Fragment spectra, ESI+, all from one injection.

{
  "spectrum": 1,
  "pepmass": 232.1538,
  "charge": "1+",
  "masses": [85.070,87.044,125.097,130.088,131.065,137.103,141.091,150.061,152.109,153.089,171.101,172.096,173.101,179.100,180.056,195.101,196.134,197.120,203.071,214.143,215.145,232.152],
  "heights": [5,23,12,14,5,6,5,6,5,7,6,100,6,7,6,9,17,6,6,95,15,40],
  "label": ["","C4H7O2+","C8H13O+","","","","C8H13O2+ (C3H9NO2 lost)","","","","C9H15O3+ (C2H7NO lost)","C8H14NO3+ (C3H8O lost)","","","","","C11H18NO2+ (2 H2O lost)","","","C11H20NO3+ (H2O lost)","","C11H22NO4+ precursor"]
}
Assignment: Composition C11H22NO4+; not identified further. Estimated probability 0.91. Elutes at 3.0 min.

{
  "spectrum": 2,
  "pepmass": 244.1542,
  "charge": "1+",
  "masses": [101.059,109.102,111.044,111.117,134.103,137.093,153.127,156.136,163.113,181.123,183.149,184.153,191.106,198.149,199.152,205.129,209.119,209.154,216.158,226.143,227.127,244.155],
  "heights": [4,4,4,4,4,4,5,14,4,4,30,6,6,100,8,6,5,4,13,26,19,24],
  "label": ["","C8H13+","C6H7O2+","","","","C10H17O+ (C2H5NO3 lost)","","","C11H17O2+ (CH5NO2 lost)","","","C12H15O2+ (2 H2O + NH3 lost)","C11H20NO2+ (CH2O2 lost)","","","","","","C12H20NO3+ (H2O lost)","C12H19O4+ (NH3 lost)","C12H22NO4+ precursor"]
}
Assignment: Composition C12H22NO4+; not identified further. Estimated probability 0.97. Elutes at 3.7 min.

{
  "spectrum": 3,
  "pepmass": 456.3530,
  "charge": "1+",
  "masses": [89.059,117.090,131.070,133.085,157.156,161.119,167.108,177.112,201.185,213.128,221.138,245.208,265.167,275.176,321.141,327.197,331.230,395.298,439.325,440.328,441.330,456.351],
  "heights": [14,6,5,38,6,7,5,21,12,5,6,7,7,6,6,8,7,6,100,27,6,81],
  "label": ["C4H9O2+","","C6H11O3+","C6H13O3+","","","","C8H17O4+","C12H25O2+","C15H17O+","C10H21O5+","","","","","","","C20H43O7+ (C2H7NO lost)","C22H47O8+ (NH3 lost)","","","C22H50NO8+ precursor"]
}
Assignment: Likely formula C22H46O8 ([M+NH4]+, ion C22H50NO8+). Likely class: Organooxygen compounds. Estimated probability 0.95. Elutes at 5.5 min.
Chance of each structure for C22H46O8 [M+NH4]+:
- CCCCCCCCOCCOCCOCCOCCOCCOCCOCCO: 0.27
- CCCCC(CC)COCCOCCOCCOCCOCCOCCOCCO: 0.03
- something else: 0.70

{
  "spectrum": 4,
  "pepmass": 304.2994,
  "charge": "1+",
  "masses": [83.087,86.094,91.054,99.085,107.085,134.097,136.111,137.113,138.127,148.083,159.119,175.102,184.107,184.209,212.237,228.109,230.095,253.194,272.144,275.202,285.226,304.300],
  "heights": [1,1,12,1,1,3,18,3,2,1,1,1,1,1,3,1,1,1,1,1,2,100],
  "label": ["","","C7H7+","","C8H11+","C9H12N+","C9H14N+","","C9H16N+","","","","","","C14H30N+ (C7H8 lost)","","","","","","","C21H38N+ precursor"]
}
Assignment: Composition C21H38N+; not identified further. Estimated probability 0.98. Elutes at 5.8 min.

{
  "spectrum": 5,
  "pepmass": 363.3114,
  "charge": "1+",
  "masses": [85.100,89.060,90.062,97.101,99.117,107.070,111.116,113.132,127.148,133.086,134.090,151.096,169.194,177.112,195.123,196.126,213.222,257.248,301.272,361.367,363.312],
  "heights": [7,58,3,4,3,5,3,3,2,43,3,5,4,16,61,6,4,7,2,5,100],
  "label": ["","","","","","","","","","","","C6H15O4+","C12H25+","","C8H19O5+","","C14H29O+","C16H33O2+","C18H37O3+ (C2H6O2 lost)","","C20H43O5+ precursor"]
}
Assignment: Level 3: C20H42O5 | [M+H]+ | 3,6,9,12-Tetraoxatetracosan-1-ol or isomer | CCCCCCCCCCCCOCCOCCOCCOCCO Chain, branch and double-bond positions are not determined. Elutes at 7.0 min.

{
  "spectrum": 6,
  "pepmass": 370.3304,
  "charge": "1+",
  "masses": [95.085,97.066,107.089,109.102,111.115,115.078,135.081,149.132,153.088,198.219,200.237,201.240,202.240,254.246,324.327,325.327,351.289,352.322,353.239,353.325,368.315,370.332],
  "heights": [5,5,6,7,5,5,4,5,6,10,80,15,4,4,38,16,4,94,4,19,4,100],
  "label": ["C7H11+","","","C8H13+","","","C9H11O+","C11H17+","","","C13H30N+","","","","C21H42NO+ (CH2O2 lost)","","","C22H42NO2+ (H2O lost)","","","","C22H44NO3+ precursor"]
}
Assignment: Likely formula C22H43NO3 ([M+H]+, ion C22H44NO3+). Likely class: Fatty Acyls. Estimated probability 0.94. Elutes at 7.3 min.

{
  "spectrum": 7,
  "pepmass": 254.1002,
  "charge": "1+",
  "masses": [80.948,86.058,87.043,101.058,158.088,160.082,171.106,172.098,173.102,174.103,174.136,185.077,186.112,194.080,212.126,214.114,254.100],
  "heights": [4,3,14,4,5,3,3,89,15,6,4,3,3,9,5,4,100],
  "label": ["","","","","","","","C8H14NO3+ (C2H3NaO2 lost)","","","","","","C10H12NO3+ (H5NaO2 lost)","","","C10H17NNaO5+ precursor"]
}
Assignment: Composition C10H17NNaO5+; not identified further. This ion alone may not settle the call. Estimated probability 0.91. Elutes at 9.6 min.

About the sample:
Listed for the study as a whole: Homo sapiens, environmental samples
Instrument: maXis
Preparation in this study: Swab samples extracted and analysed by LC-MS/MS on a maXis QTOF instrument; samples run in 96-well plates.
Material: house wall surface
Title: Amazon skin and environmental samples
